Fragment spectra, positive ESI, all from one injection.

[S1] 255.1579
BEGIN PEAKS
> 237.1482 = 100 C14H21O3+ (H2O lost)
> 209.1535 = 18 C13H21O2+ (CH2O2 lost)
> 181.0858 = 15 C10H13O3+ (C4H10O lost)
> 191.1427 = 13 C13H19O+ (CH2O2 + H2O lost)
> 195.1380 = 11 C12H19O2+ (C2H4O2 lost)
> 219.1379 = 6 C14H19O2+ (2 H2O lost)
> 163.1480 = 5 C12H19+ (C2H4O4 lost)
> 95.0855 = 5 C7H11+ (C7H12O4 lost)
> 193.1589 = 4 C13H21O+ (CH2O3 lost)
> 81.0698 = 4 C6H9+ (C8H14O4 lost)
> 135.0799 = 4
> 109.1012 = 4
> 121.1009 = 4
> 71.0856 = 4
> 69.0700 = 3
> 57.0701 = 3
> 135.1167 = 3
END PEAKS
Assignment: Ion C14H23O4+, likely [M+H]+ of C14H22O4; structure open. Retention time: 5.5 min.

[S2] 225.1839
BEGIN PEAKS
> 197.1898 = 100 C13H25O+ (CO lost)
> 95.0854 = 47 C7H11+ (C7H14O2 lost)
> 81.0698 = 38 C6H9+ (C8H16O2 lost)
> 109.1012 = 35 C8H13+ (C6H12O2 lost)
> 71.0492 = 28 C4H7O+ (C10H18O lost)
> 123.1167 = 20 C9H15+ (C5H10O2 lost)
> 97.1011 = 18 C7H13+ (C7H12O2 lost)
> 67.0543 = 17 C5H7+ (C9H18O2 lost)
> 189.1636 = 16 C14H21+ (2 H2O lost)
> 69.0699 = 16 C5H9+ (C9H16O2 lost)
> 83.0855 = 15 C6H11+ (C8H14O2 lost)
> 71.0856 = 11 C5H11+ (C9H14O2 lost)
> 57.0702 = 10 C4H9+ (C10H16O2 lost)
> 133.1011 = 9
> 55.0545 = 9 C4H7+ (C10H18O2 lost)
> 207.1741 = 9 C14H23O+ (H2O lost)
> 85.1011 = 8 C6H13+ (C8H12O2 lost)
> 179.1791 = 7 C13H23+ (CH2O2 lost)
> 93.0698 = 7 C7H9+ (C7H16O2 lost)
> 165.0546 = 7
> 119.0854 = 6 C9H11+ (C5H14O2 lost)
> 161.9695 = 6
> 143.9188 = 6
> 155.1428 = 5 C10H19O+ (C4H6O lost)
> 201.0719 = 5
> 137.1327 = 5 C10H17+ (C4H8O2 lost)
> 107.0857 = 5 C8H11+ (C6H14O2 lost)
> 147.1169 = 5 C11H15+ (C3H10O2 lost)
END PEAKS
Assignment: Composition C14H25O2+; not identified further. Retention time: 5.5 min.

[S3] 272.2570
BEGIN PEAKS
> 272.2579 = 100 precursor
> 100.0756 = 36 C5H10NO+ (C11H24O lost)
> 254.2476 = 17 C16H32NO+ (H2O lost)
> 104.0704 = 8 C4H10NO2+ (C12H24 lost)
> 113.0708 = 7
> 58.0654 = 3 C3H8N+
> 231.0554 = 3
> 57.0702 = 3 C4H9+
> 230.2475 = 3 C14H32NO+ (C2H2O lost)
> 201.0545 = 2
> 95.0854 = 2 C7H11+ (C9H23NO2 lost)
> 71.0856 = 2 C5H11+
> 232.0146 = 2
> 188.0241 = 2
> 147.1169 = 2 C11H15+ (C5H19NO2 lost)
> 109.1012 = 2 C8H13+ (C8H21NO2 lost)
END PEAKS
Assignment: Ion C16H34NO2+, likely [M+H]+ of C16H33NO2; structure open. Retention time: 5.6 min.

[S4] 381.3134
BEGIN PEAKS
> 269.1900 = 100 C19H25O+ (C8H16 lost)
> 381.3143 = 98 precursor
> 363.3041 = 33 C27H39+ (H2O lost)
> 255.1742 = 32 C18H23O+ (C9H18 lost)
> 81.0699 = 26 C6H9+
> 159.1171 = 25 C12H15+
> 109.1010 = 24 C8H13+
> 255.2106 = 24 C19H27+ (C8H14O lost)
> 95.0856 = 21 C7H11+
> 213.1633 = 21 C16H21+ (C11H20O lost)
> 253.1947 = 19 C19H25+ (C8H16O lost)
> 149.1326 = 18 C11H17+
> 161.1324 = 18 C12H17+
> 121.1012 = 16 C9H13+
> 187.1479 = 16 C14H19+ (C13H22O lost)
> 69.0700 = 16 C5H9+
> 135.1168 = 15 C10H15+
> 199.1479 = 15 C15H19+ (C12H22O lost)
> 145.1009 = 14 C11H13+
> 107.0854 = 14 C8H11+
> 173.1327 = 14 C13H17+
> 157.1011 = 13 C12H13+
> 281.2271 = 13 C21H29+ (C6H12O lost)
> 201.1635 = 13 C15H21+ (C12H20O lost)
> 147.1167 = 13 C11H15+
> 175.1479 = 13 C13H19+
> 185.1330 = 12 C14H17+ (C13H24O lost)
> 119.0856 = 12 C9H11+
END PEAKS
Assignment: Tentative composition C27H41O+. Retention time: 5.6 min.

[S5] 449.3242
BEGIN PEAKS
> 395.2941 = 100 C27H39O2+ (3 H2O lost)
> 377.2833 = 80 C27H37O+ (H8O4 lost)
> 413.3043 = 73 C27H41O3+ (2 H2O lost)
> 283.2416 = 46 C21H31+ (C6H14O5 lost)
> 95.0854 = 37 C7H11+
> 81.0699 = 29 C6H9+
> 213.1636 = 29 C16H21+
> 231.1746 = 28 C16H23O+
> 253.1942 = 24
> 359.2590 = 23 C23H35O3+ (C4H10O2 lost)
> 157.0861 = 23 C8H13O3+
> 269.1890 = 23
> 107.0855 = 23 C8H11+
> 147.1172 = 22 C11H15+
> 337.2521 = 22 C24H33O+ (C3H12O4 lost)
> 271.2044 = 21
> 199.1481 = 21 C15H19+
> 161.1325 = 21 C12H17+
> 133.1009 = 20 C10H13+
> 159.1165 = 19 C12H15+
> 323.2361 = 19
> 109.1013 = 19 C8H13+
> 145.1011 = 18 C11H13+
> 121.1013 = 18 C9H13+
> 431.3159 = 18 C27H43O4+ (H2O lost)
> 187.1473 = 18 C14H19+
> 135.1168 = 18 C10H15+
> 321.2568 = 18 C24H33+ (C3H12O5 lost)
END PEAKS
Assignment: Composition C27H45O5+; not identified further. Retention time: 5.6 min.
Candidates, with the chance of each: CC(CCC(O)C(C)C(=O)O)C1CCC2C3C(O)C=C4CC(O)CCC4(C)C3CCC12C as [M+H]+ 0.09; CC(CCC(O)C(C)C(=O)O)C1CCC2C3CC(O)C4CC(O)CCC4(C)C3CC(O)C12C as [M+H-H2O]+ 0.04; CC(CCC(O)C(C)C(=O)O)C1CCC2C3C(O)CC4CC(O)CCC4(C)C3CC(O)C12C as [M+H-H2O]+ 0.03; other 0.84

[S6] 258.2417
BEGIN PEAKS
> 258.2425 = 100 precursor
> 118.0861 = 47 C5H12NO2+ (C10H20 lost)
> 72.0808 = 25 C4H10N+ (C11H22O2 lost)
> 228.2319 = 22 C14H30NO+ (CH2O lost)
> 240.2318 = 21 C15H30NO+ (H2O lost)
> 88.0756 = 15 C4H10NO+ (C11H22O lost)
> 86.0600 = 14 C4H8NO+ (C11H24O lost)
> 58.0654 = 12 C3H8N+
> 212.2369 = 10 C14H30N+ (CH2O2 lost)
> 57.0701 = 10 C4H9+
> 210.2210 = 8 C14H28N+ (CH4O2 lost)
> 193.1587 = 6
> 73.0284 = 6 C3H5O2+ (C12H27N lost)
> 74.0600 = 6 C3H8NO+ (C12H24O lost)
> 71.0856 = 5 C5H11+ (C10H21NO2 lost)
> 90.0549 = 5 C3H8NO2+ (C12H24 lost)
> 175.1484 = 5
> 198.2219 = 5 C13H28N+ (C2H4O2 lost)
> 56.0498 = 4 C3H6N+
> 69.0699 = 4 C5H9+ (C10H23NO2 lost)
> 221.1535 = 3
> 83.0856 = 3 C6H11+ (C9H21NO2 lost)
> 85.1012 = 3 C6H13+ (C9H19NO2 lost)
> 144.0809 = 3
> 135.1170 = 2 C10H15+ (C5H17NO2 lost)
> 177.0067 = 2
> 194.1621 = 2
> 60.0447 = 2 C2H6NO+ (C13H26O lost)
END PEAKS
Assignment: Composition C15H32NO2+; not identified further. Retention time: 5.6 min.

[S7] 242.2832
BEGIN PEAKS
> 242.2838 = 100 precursor
> 71.0855 = 16 C5H11+ (C11H25N lost)
> 130.1590 = 11 C8H20N+ (C8H16 lost)
> 57.0702 = 11 C4H9+ (C12H27N lost)
END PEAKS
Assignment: Composition C16H36N+; not identified further. Retention time: 5.6 min.

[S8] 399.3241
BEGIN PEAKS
> 399.3254 = 100 precursor
> 109.1012 = 39 C8H13+
> 135.1168 = 37 C10H15+
> 381.3151 = 35 C27H41O+ (H2O lost)
> 83.0491 = 35 C5H7O+
> 97.0648 = 35 C6H9O+
> 95.0855 = 32 C7H11+
> 175.1482 = 31 C13H19+
> 147.1167 = 30 C11H15+
> 161.1325 = 29 C12H17+
> 285.2571 = 28 C21H33+ (C6H10O2 lost)
> 81.0698 = 27 C6H9+
> 107.0854 = 26 C8H11+
> 380.3026 = 24
> 149.1325 = 24 C11H17+
> 121.1011 = 24 C9H13+
> 255.2105 = 23 C19H27+ (C8H16O2 lost)
> 273.2207 = 22 C19H29O+ (C8H14O lost)
> 159.1168 = 20 C12H15+
> 199.1483 = 20 C15H19+
> 133.1011 = 19 C10H13+
> 127.1118 = 17 C8H15O+
> 189.1638 = 16 C14H21+
> 163.1482 = 16 C12H19+
> 69.0700 = 15 C5H9+
> 123.1165 = 15 C9H15+
> 119.0855 = 15 C9H11+
> 215.1796 = 15 C16H23+ (C11H20O2 lost)
END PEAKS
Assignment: Composition C27H43O2+; not identified further. Retention time: 5.7 min.

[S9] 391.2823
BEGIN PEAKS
> 327.2675 = 100 C23H35O+ (CH2O2 + H2O lost)
> 215.1791 = 67 C16H23+ (C8H16O4 lost)
> 355.2623 = 49 C24H35O2+ (2 H2O lost)
> 309.2570 = 39 C23H33+ (CH6O4 lost)
> 337.2518 = 20 C24H33O+ (3 H2O lost)
> 373.2729 = 16 C24H37O3+ (H2O lost)
> 121.1010 = 16 C9H13+
> 147.1166 = 15 C11H15+
> 201.1633 = 13 C15H21+ (C9H18O4 lost)
> 319.2414 = 13 C24H31+ (H8O4 lost)
> 107.0854 = 13 C8H11+
> 161.1322 = 12 C12H17+
> 261.1844 = 11 C17H25O2+ (C7H14O2 lost)
> 95.0854 = 10 C7H11+
> 213.1634 = 10 C16H21+ (C8H18O4 lost)
> 199.1478 = 8 C15H19+ (C9H20O4 lost)
> 149.1323 = 8 C11H17+
> 159.1166 = 8 C12H15+
> 135.1166 = 8 C10H15+
> 247.1687 = 8 C16H23O2+ (C8H16O2 lost)
> 145.1009 = 7 C11H13+
> 255.1736 = 7
> 119.0854 = 7 C9H11+
> 133.1011 = 7 C10H13+
> 233.1894 = 6
> 243.1742 = 6
> 163.1481 = 6 C12H19+
> 81.0699 = 5
END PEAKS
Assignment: Level 2: 12-Ketolithocholic acid | C24H38O4 | [M+H]+ | CC(CCC(=O)O)C1CCC2C3CCC4CC(O)CCC4(C)C3CC(=O)C12C. Compound class: Steroids and steroid derivatives. Retention time: 5.7 min.

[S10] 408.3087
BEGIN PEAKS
> 327.2676 = 100 C23H35O+ (CH7NO3 lost)
> 355.2624 = 44 C24H35O2+ (2 H2O + NH3 lost)
> 373.2731 = 38 C24H37O3+ (H2O + NH3 lost)
> 170.0923 = 34
> 408.3125 = 33 precursor
> 215.1792 = 28 C16H23+ (C8H19NO4 lost)
> 309.2568 = 23 C23H33+ (CH9NO4 lost)
> 109.0760 = 21
> 363.3190 = 21
> 337.2527 = 16 C24H33O+ (H9NO3 lost)
> 126.1026 = 14
> 171.0969 = 11
> 153.0656 = 11
> 319.2398 = 10
> 121.1012 = 8 C9H13+
> 127.1059 = 7
> 147.1167 = 7 C11H15+
> 95.0854 = 7 C7H11+
> 261.1846 = 7 C17H25O2+ (C7H17NO2 lost)
> 110.0793 = 6
> 233.1899 = 6 C16H25O+ (C8H17NO3 lost)
> 107.0853 = 6 C8H11+
> 389.2966 = 6
> 364.3235 = 5
> 69.0700 = 5 C5H9+
END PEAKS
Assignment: Composition C24H42NO4+; not identified further. Class: Steroids and steroid derivatives. Retention time: 5.7 min.
Candidates for C24H38O4 [M+NH4]+, with the chance of each: 12-Ketolithocholic acid, CC(CCC(=O)O)C1CCC2C3CCC4CC(O)CCC4(C)C3CC(=O)C12C 0.10; 3a,7k-chenodeoxy-cholic-acid, CC(CCC(=O)O)C1CCC2C3C(=O)CC4CC(O)CCC4(C)C3CCC12C 0.07; other 0.83

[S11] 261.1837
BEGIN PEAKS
> 215.1794 = 100 C16H23+ (CH2O2 lost)
> 261.1833 = 90 precursor
> 131.0730 = 55
> 121.1011 = 49 C9H13+ (C8H12O2 lost)
> 243.1743 = 34 C17H23O+ (H2O lost)
> 130.0652 = 34
> 246.1148 = 25
> 225.1638 = 25 C17H21+ (2 H2O lost)
> 133.1012 = 23 C10H13+ (C7H12O2 lost)
> 107.0855 = 20 C8H11+ (C9H14O2 lost)
> 159.1169 = 20 C12H15+ (C5H10O2 lost)
> 109.1011 = 18 C8H13+ (C9H12O2 lost)
> 147.1168 = 18 C11H15+ (C6H10O2 lost)
> 95.0856 = 18 C7H11+ (C10H14O2 lost)
> 201.1638 = 15 C15H21+ (C2H4O2 lost)
> 145.1011 = 14 C11H13+ (C6H12O2 lost)
> 191.1067 = 12 C12H15O2+ (C5H10 lost)
> 119.0856 = 12 C9H11+ (C8H14O2 lost)
> 161.1327 = 12 C12H17+ (C5H8O2 lost)
> 101.0598 = 12 C5H9O2+ (C12H16 lost)
> 105.0697 = 11 C8H9+ (C9H16O2 lost)
> 205.1233 = 10
> 173.1321 = 9 C13H17+ (C4H8O2 lost)
> 135.1166 = 9 C10H15+ (C7H10O2 lost)
> 93.0697 = 9 C7H9+ (C10H16O2 lost)
> 153.0912 = 8 C9H13O2+ (C8H12 lost)
> 139.0751 = 7 C8H11O2+ (C9H14 lost)
> 123.1170 = 7 C9H15+ (C8H10O2 lost)
END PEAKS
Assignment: Composition C17H25O2+; not identified further. Retention time: 5.7 min.

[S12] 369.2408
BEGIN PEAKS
> 323.2362 = 100 C23H31O+ (CH2O2 lost)
> 145.1011 = 29 C11H13+
> 351.2312 = 27 C24H31O2+ (H2O lost)
> 199.1479 = 21 C15H19+ (C9H14O3 lost)
> 369.2412 = 21 precursor
> 97.0647 = 19 C6H9O+
> 305.2256 = 18 C23H29+ (CH2O2 + H2O lost)
> 109.0647 = 17 C7H9O+
> 209.1323 = 13 C16H17+ (C8H16O3 lost)
> 213.1634 = 12 C16H21+ (C8H12O3 lost)
> 333.2204 = 12 C24H29O+ (2 H2O lost)
> 211.1478 = 10 C16H19+ (C8H14O3 lost)
> 197.1323 = 10 C15H17+ (C9H16O3 lost)
> 95.0854 = 10 C7H11+
> 227.1430 = 9 C16H19O+ (C8H14O2 lost)
> 227.1786 = 9 C17H23+ (C7H10O3 lost)
> 163.1115 = 8 C11H15O+
> 223.1478 = 7 C17H19+ (C7H14O3 lost)
> 147.1167 = 7 C11H15+
> 293.1893 = 6 C21H25O+ (C3H8O2 lost)
> 195.1168 = 6 C15H15+ (C9H18O3 lost)
> 107.0854 = 6 C8H11+
> 159.1166 = 6 C12H15+
> 161.1321 = 5 C12H17+
> 239.1793 = 5 C18H23+ (C6H10O3 lost)
> 133.1010 = 5 C10H13+
> 185.1323 = 5 C14H17+ (C10H16O3 lost)
> 123.0803 = 5 C8H11O+
END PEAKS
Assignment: Composition C24H33O3+; not identified further. Class: Steroids and steroid derivatives. Retention time: 5.7 min.

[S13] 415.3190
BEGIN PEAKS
> 397.3096 = 100 C27H41O2+ (H2O lost)
> 161.1323 = 71 C12H17+
> 95.0854 = 52 C7H11+
> 147.1167 = 46 C11H15+
> 81.0699 = 44 C6H9+
> 109.1013 = 43 C8H13+
> 159.1168 = 40 C12H15+
> 107.0854 = 38 C8H11+
> 415.3199 = 37 precursor
> 379.2993 = 37 C27H39O+ (2 H2O lost)
> 135.1166 = 36 C10H15+
> 121.1011 = 36 C9H13+
> 133.1012 = 32 C10H13+
> 255.2099 = 30 C19H27+ (C8H16O3 lost)
> 145.1011 = 28 C11H13+
> 213.1636 = 26 C16H21+
> 149.1324 = 26 C11H17+
> 175.1479 = 25 C13H19+
> 119.0854 = 25 C9H11+
> 199.1480 = 24 C15H19+
> 187.1481 = 24 C14H19+
> 201.1637 = 23 C15H21+
> 253.1938 = 23
> 173.1325 = 22 C13H17+
> 163.1477 = 21 C12H19+
> 105.0700 = 19 C8H9+
> 215.1786 = 18 C16H23+
> 241.1944 = 18 C18H25+ (C9H18O3 lost)
END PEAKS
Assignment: Composition C27H43O3+; not identified further. Class: Steroids and steroid derivatives. Retention time: 5.7 min.

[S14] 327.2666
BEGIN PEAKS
> 327.2675 = 100 precursor
> 309.2570 = 79 C23H33+ (H2O lost)
> 161.1323 = 63 C12H17+ (C11H18O lost)
> 147.1167 = 31 C11H15+ (C12H20O lost)
> 201.1635 = 29 C15H21+ (C8H14O lost)
> 215.1791 = 28 C16H23+ (C7H12O lost)
> 149.1324 = 21 C11H17+ (C12H18O lost)
> 199.1479 = 17 C15H19+ (C8H16O lost)
> 163.1480 = 13 C12H19+ (C11H16O lost)
> 175.1479 = 12 C13H19+ (C10H16O lost)
> 213.1635 = 12 C16H21+ (C7H14O lost)
> 107.0854 = 10 C8H11+
> 227.1790 = 10 C17H23+ (C6H12O lost)
> 159.1167 = 8 C12H15+ (C11H20O lost)
> 95.0854 = 8 C7H11+
> 121.1011 = 8 C9H13+
> 133.1011 = 7 C10H13+ (C13H22O lost)
> 145.1010 = 7 C11H13+ (C12H22O lost)
> 109.1011 = 7 C8H13+
> 119.0855 = 6 C9H11+
> 187.1478 = 6 C14H19+ (C9H16O lost)
> 105.0698 = 6 C8H9+
> 135.1167 = 6 C10H15+ (C13H20O lost)
> 81.0698 = 6 C6H9+
> 177.1637 = 4 C13H21+ (C10H14O lost)
> 173.1324 = 4 C13H17+ (C10H18O lost)
> 189.1635 = 4 C14H21+ (C9H14O lost)
> 93.0697 = 4 C7H9+
END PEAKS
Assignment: Composition C23H35O+; not identified further. Retention time: 5.8 min.

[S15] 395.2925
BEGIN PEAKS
> 395.2932 = 100 precursor
> 377.2836 = 100 C27H37O+ (H2O lost)
> 175.1481 = 57 C13H19+
> 81.0699 = 44 C6H9+
> 283.1687 = 39 C19H23O2+ (C8H16 lost)
> 109.1013 = 34 C8H13+
> 95.0855 = 33 C7H11+
> 121.1011 = 29 C9H13+
> 147.1170 = 28 C11H15+
> 107.0856 = 26 C8H11+
> 199.1484 = 25 C15H19+ (C12H20O2 lost)
> 159.1170 = 21 C12H15+
> 69.0700 = 21 C5H9+
> 133.1012 = 21 C10H13+
> 119.0854 = 20 C9H11+
> 321.2209 = 20 C23H29O+ (C4H10O lost)
> 161.1326 = 19 C12H17+
> 145.1010 = 19 C11H13+
> 135.1166 = 18 C10H15+
> 251.1785 = 16 C19H23+ (C8H16O2 lost)
> 163.1480 = 16 C12H19+
> 359.2747 = 16
> 173.1329 = 16 C13H17+
> 337.2506 = 15
> 269.1891 = 15 C19H25O+ (C8H14O lost)
> 157.1013 = 14 C12H13+
> 213.1631 = 14 C16H21+ (C11H18O2 lost)
> 253.1944 = 13 C19H25+ (C8H14O2 lost)
END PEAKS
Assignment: Composition C27H39O2+; not identified further. Retention time: 5.9 min.

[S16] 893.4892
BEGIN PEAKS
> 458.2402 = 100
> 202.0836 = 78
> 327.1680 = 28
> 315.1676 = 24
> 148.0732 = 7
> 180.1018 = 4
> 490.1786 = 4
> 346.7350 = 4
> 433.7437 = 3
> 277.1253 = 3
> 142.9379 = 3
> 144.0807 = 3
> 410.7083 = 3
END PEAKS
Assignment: Unknown. Retention time: 5.9 min.

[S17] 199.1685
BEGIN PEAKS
> 163.1481 = 100 C12H19+ (2 H2O lost)
> 83.0855 = 71 C6H11+ (C6H12O2 lost)
> 97.1012 = 51 C7H13+ (C5H10O2 lost)
> 107.0855 = 44 C8H11+ (C4H12O2 lost)
> 81.0699 = 40 C6H9+ (C6H14O2 lost)
> 128.9506 = 38
> 69.0700 = 34 C5H9+ (C7H14O2 lost)
> 121.1011 = 31 C9H13+ (C3H10O2 lost)
> 181.1586 = 28 C12H21O+ (H2O lost)
> 158.0029 = 27
> 125.0025 = 26
> 95.0855 = 25 C7H11+ (C5H12O2 lost)
> 57.0702 = 25 C4H9+ (C8H14O2 lost)
> 55.0546 = 25 C4H7+ (C8H16O2 lost)
> 125.0960 = 21 C8H13O+ (C4H10O lost)
> 97.0646 = 20 C6H9O+ (C6H14O lost)
> 111.0803 = 18 C7H11O+ (C5H12O lost)
> 93.0699 = 18 C7H9+ (C5H14O2 lost)
> 115.9639 = 17
> 117.9595 = 17
> 106.9920 = 16
> 71.0856 = 16 C5H11+ (C7H12O2 lost)
> 146.9615 = 14
> 109.1012 = 13 C8H13+ (C4H10O2 lost)
> 158.9616 = 13
> 135.1167 = 13 C10H15+ (C2H8O2 lost)
> 135.9452 = 12
> 123.1168 = 10 C9H15+ (C3H8O2 lost)
END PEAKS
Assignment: Composition C12H23O2+; not identified further. Retention time: 5.9 min.

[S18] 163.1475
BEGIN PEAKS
> 163.1480 = 100 precursor
> 107.0855 = 40 C8H11+ (C4H8 lost)
> 121.1013 = 29 C9H13+ (C3H6 lost)
> 100.0243 = 26
> 93.0699 = 21 C7H9+ (C5H10 lost)
> 81.0698 = 18 C6H9+ (C6H10 lost)
> 95.0855 = 16 C7H11+ (C5H8 lost)
> 135.1167 = 11 C10H15+ (C2H4 lost)
> 121.9578 = 11
> 105.0334 = 10
> 118.0347 = 7
> 79.0542 = 7 C6H7+ (C6H12 lost)
> 83.0855 = 6 C6H11+ (C6H8 lost)
> 82.0137 = 6
> 69.0700 = 5 C5H9+ (C7H10 lost)
> 123.0401 = 4
> 115.0867 = 3
> 67.0544 = 3 C5H7+ (C7H12 lost)
> 139.9684 = 2
> 55.0547 = 2 C4H7+ (C8H12 lost)
> 149.0123 = 2
> 140.0297 = 1
END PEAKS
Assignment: Composition C12H19+; not identified further. Retention time: 5.9 min.

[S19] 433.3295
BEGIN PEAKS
> 119.0855 = 100 C9H11+
> 135.0803 = 43 C9H11O+
> 137.0458 = 40
> 415.3199 = 31 C27H43O3+ (H2O lost)
> 433.3311 = 21 precursor
> 120.0889 = 17
> 397.3089 = 13 C27H41O2+ (2 H2O lost)
> 107.0855 = 12 C8H11+
> 95.0856 = 11 C7H11+
> 135.1166 = 10 C10H15+
> 109.1012 = 10 C8H13+
> 321.2576 = 9 C24H33+ (C3H12O4 lost)
> 159.1173 = 9 C12H15+
> 81.0700 = 9 C6H9+
> 136.0838 = 8
> 161.1325 = 8 C12H17+
> 147.1165 = 7 C11H15+
> 123.1167 = 7 C9H15+
> 379.3009 = 7
> 175.1116 = 7 C12H15O+
> 69.0336 = 7 C4H5O+
> 121.1011 = 7 C9H13+
> 201.1633 = 7 C15H21+
> 145.1012 = 6 C11H13+
> 215.1790 = 6 C16H23+
> 129.0546 = 6 C6H9O3+
> 187.1484 = 6 C14H19+
> 339.2682 = 6 C24H35O+ (C3H10O3 lost)
END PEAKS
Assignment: Composition C27H45O4+; not identified further. Class: Steroids and steroid derivatives. Retention time: 5.9 min.

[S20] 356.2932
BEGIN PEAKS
> 339.2679 = 100 C24H35O+ (NH3 lost)
> 356.2947 = 95 precursor
> 321.2573 = 69 C24H33+ (H2O + NH3 lost)
> 215.1793 = 46 C16H23+ (C8H15NO lost)
> 100.0756 = 33 C5H10NO+
> 135.1168 = 28 C10H15+
> 229.1588 = 26 C16H21O+ (C8H17N lost)
> 211.1480 = 24 C16H19+ (C8H19NO lost)
> 161.1326 = 22 C12H17+ (C12H21NO lost)
> 201.1635 = 22 C15H21+ (C9H17NO lost)
> 149.1326 = 20 C11H17+
> 147.1168 = 20 C11H15+
> 107.0855 = 17 C8H11+
> 159.1167 = 17 C12H15+ (C12H23NO lost)
> 203.1430 = 16 C14H19O+ (C10H19N lost)
> 229.1943 = 16 C17H25+ (C7H13NO lost)
> 243.1742 = 16 C17H23O+ (C7H15N lost)
> 177.1272 = 16 C12H17O+ (C12H21N lost)
> 121.1012 = 15 C9H13+
> 175.1483 = 15 C13H19+ (C11H19NO lost)
> 109.1011 = 14 C8H13+
> 81.0698 = 13 C6H9+
> 95.0853 = 13 C7H11+
> 133.1011 = 12 C10H13+
> 225.1633 = 12 C17H21+ (C7H17NO lost)
> 243.2110 = 12 C18H27+ (C6H11NO lost)
> 199.1476 = 12 C15H19+ (C9H19NO lost)
> 227.1792 = 12 C17H23+ (C7H15NO lost)
END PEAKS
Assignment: Composition C24H38NO+; not identified further. Class: Steroids and steroid derivatives. Retention time: 5.9 min.

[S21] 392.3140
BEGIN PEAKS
> 356.2951 = 100 C24H38NO+ (2 H2O lost)
> 339.2678 = 81 C24H35O+ (2 H2O + NH3 lost)
> 321.2570 = 55 C24H33+ (H9NO3 lost)
> 215.1794 = 27 C16H23+ (C8H19NO3 lost)
> 100.0757 = 20 C5H10NO+
> 135.1171 = 16 C10H15+
> 229.1590 = 16
> 211.1484 = 16 C16H19+ (C8H23NO3 lost)
> 161.1328 = 13 C12H17+
> 107.0853 = 12 C8H11+
> 355.2551 = 12
> 149.1326 = 11 C11H17+
> 177.1277 = 11 C12H17O+
> 225.1638 = 10
> 147.1165 = 10 C11H15+
> 203.1427 = 9 C14H19O+ (C10H23NO2 lost)
> 231.1738 = 9 C16H23O+ (C8H19NO2 lost)
> 201.1638 = 9 C15H21+ (C9H21NO3 lost)
> 243.2117 = 9
> 175.1488 = 9 C13H19+
> 121.1015 = 9 C9H13+
> 229.1948 = 8 C17H25+ (C7H17NO3 lost)
> 159.1169 = 8 C12H15+
> 227.1788 = 8
> 109.1014 = 8 C8H13+
> 81.0700 = 8 C6H9+
> 338.2545 = 8
> 243.1739 = 7
END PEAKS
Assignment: Composition C24H42NO3+; not identified further. Class: Steroids and steroid derivatives. Retention time: 6.0 min.

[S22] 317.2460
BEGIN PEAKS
> 317.2472 = 100 precursor
> 149.1324 = 70 C11H17+ (C10H16O2 lost)
> 257.2258 = 23 C19H29+ (C2H4O2 lost)
> 299.2363 = 19 C21H31O+ (H2O lost)
> 116.0705 = 19
> 281.2258 = 18 C21H29+ (2 H2O lost)
> 135.1167 = 17 C10H15+ (C11H18O2 lost)
> 235.1688 = 15 C15H23O2+ (C6H10 lost)
> 217.1584 = 15 C15H21O+ (C6H12O lost)
> 107.0854 = 15 C8H11+
> 255.2103 = 14 C19H27+ (C2H6O2 lost)
> 109.1011 = 12 C8H13+
> 121.1010 = 9 C9H13+ (C12H20O2 lost)
> 81.0698 = 9 C6H9+
> 167.1065 = 9 C10H15O2+ (C11H18 lost)
> 93.0698 = 8 C7H9+
> 161.1323 = 8 C12H17+ (C9H16O2 lost)
> 95.0854 = 8 C7H11+
> 102.0549 = 7
> 147.1167 = 7 C11H15+ (C10H18O2 lost)
> 241.1946 = 6 C18H25+ (C3H8O2 lost)
> 175.1481 = 6 C13H19+ (C8H14O2 lost)
> 159.1168 = 4 C12H15+ (C9H18O2 lost)
> 67.0543 = 4 C5H7+
> 163.1481 = 4 C12H19+ (C9H14O2 lost)
> 198.1849 = 4
> 177.1270 = 4 C12H17O+ (C9H16O lost)
> 207.1375 = 4 C13H19O2+ (C8H14 lost)
END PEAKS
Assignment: Composition C21H33O2+; not identified further. Class: Steroids and steroid derivatives. Retention time: 6.0 min.

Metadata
Organism or sample type: Felis chaus
Mass spectrometer: Q Exactive
Study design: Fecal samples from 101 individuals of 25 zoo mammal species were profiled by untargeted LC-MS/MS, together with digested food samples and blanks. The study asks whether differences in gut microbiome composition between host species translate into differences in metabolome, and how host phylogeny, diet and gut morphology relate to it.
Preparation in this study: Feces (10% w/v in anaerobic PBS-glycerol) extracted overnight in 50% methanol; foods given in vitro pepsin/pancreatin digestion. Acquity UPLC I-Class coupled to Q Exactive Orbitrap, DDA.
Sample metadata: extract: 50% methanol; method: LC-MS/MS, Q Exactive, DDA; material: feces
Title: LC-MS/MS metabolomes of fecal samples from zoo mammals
